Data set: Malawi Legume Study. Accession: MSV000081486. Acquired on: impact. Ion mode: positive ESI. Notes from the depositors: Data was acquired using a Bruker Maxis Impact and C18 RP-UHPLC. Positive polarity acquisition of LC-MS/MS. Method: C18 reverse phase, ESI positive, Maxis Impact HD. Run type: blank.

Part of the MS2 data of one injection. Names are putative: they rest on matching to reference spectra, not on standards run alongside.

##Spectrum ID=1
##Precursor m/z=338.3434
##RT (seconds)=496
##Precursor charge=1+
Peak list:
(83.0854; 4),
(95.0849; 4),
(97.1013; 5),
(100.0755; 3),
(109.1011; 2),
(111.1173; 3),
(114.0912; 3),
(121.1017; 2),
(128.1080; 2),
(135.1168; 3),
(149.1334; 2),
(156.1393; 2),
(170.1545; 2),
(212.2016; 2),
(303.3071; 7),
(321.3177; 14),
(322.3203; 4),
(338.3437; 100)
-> The precursor loses H3N (ammonia) to 321.3177. FA 22:1 amide, C22H43NO, [M+H]+ (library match).

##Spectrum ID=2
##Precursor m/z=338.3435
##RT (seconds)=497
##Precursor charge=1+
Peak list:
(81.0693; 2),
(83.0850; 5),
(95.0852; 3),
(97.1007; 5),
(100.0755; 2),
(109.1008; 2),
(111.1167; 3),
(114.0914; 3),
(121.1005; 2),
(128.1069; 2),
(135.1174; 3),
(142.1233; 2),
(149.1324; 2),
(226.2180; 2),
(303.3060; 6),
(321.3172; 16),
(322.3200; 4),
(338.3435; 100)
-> Fragments: 321.3172 C22H41O+, 303.3060 C22H39+. [M+H]+ of FA 22:1 amide, C22H43NO; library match, given at the level the spectrum supports. Double-bond position and branching are not determined.

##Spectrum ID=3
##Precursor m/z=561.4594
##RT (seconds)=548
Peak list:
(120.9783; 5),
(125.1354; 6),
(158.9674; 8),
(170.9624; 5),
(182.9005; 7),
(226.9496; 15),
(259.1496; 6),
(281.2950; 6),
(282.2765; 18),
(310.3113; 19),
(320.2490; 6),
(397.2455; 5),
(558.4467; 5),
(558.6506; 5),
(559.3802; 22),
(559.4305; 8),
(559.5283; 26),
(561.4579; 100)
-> No confident match or formula.

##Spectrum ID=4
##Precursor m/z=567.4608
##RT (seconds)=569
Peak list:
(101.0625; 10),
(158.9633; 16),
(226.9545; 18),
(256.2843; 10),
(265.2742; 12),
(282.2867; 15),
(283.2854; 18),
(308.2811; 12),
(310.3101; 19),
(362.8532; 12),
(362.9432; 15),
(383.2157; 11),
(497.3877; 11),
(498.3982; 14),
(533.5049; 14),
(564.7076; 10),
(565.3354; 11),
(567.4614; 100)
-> No confident match or formula.

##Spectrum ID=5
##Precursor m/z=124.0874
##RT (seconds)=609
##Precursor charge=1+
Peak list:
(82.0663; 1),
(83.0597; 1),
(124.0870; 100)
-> The ion is C6H10N3+.
